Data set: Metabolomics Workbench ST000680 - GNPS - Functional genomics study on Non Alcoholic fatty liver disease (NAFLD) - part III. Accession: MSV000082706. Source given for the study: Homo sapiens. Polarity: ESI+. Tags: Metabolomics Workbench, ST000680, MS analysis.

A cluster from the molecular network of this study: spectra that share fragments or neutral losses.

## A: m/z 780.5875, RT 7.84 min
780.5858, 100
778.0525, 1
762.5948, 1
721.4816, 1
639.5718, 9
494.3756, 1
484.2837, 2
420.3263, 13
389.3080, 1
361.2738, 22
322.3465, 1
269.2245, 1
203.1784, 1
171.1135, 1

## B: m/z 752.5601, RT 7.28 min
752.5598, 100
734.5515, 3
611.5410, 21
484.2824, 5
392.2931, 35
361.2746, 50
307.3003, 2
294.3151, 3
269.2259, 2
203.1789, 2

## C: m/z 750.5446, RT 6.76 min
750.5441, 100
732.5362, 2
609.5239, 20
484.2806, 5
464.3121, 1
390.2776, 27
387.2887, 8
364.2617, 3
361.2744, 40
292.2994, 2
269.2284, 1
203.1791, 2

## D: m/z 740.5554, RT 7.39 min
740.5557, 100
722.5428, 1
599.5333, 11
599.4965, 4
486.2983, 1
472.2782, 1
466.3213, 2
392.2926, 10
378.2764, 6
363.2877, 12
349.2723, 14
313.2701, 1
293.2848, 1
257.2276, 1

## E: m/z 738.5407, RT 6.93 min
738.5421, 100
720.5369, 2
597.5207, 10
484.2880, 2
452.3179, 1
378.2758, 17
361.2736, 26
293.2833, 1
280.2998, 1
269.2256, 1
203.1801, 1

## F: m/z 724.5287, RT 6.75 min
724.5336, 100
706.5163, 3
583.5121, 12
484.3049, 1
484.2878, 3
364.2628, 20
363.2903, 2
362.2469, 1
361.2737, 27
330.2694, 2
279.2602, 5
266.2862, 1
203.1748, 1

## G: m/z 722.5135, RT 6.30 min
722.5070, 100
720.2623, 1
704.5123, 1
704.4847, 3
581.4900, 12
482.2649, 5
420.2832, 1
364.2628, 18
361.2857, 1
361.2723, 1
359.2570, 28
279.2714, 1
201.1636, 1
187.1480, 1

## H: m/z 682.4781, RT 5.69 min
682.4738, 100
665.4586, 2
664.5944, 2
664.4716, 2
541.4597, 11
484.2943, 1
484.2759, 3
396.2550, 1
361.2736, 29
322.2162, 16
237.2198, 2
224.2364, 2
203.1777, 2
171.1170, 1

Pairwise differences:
E = F +CH2 (14.0120)
F = G +H2 (2.0153)
B = E +CH2 (14.0193)
C = E +C (12.0039)
E = H +C4H8 (56.0626)
A = E +C3H6 (42.0468)
B = D +C (12.0047)

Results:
F: Level 3: C41H74NO7P | [M+H]+ | PE O-36:5 or isomer.
E: Ion C42H77NO7P+, likely [M+H]+ of C42H76NO7P; structure open. Confidence 0.99.
G: Ion C41H73NO7P+, likely [M+H]+ of C41H72NO7P; structure open.
B: [M+H]+ of PE O-38:5, C43H78NO7P. Confidence 0.99.
C: Fragments: 484.2806 C25H43NO6P+, 387.2887 C25H39O3+, 361.2744 C23H37O3+. Ion C43H77NO7P+, likely [M+H]+ of C43H76NO7P; structure open. Confidence 0.99.
H: Main product ions: 541.4597 C36H61O3+, 361.2736 C23H37O3+. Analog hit: PE O-36:5 | [M+H]+ | delta -42.0470 | -C3H6. That gives C38H68NO7P ([M+H]+). Most simply C3H6 fewer (shorter chain), position undetermined. The formula is firmer than the structure.
A: Ion C45H83NO7P+, likely [M+H]+ of C45H82NO7P; structure open. Likely class: Glycerophospholipids.
D: Tentative composition C42H79NO7P+.
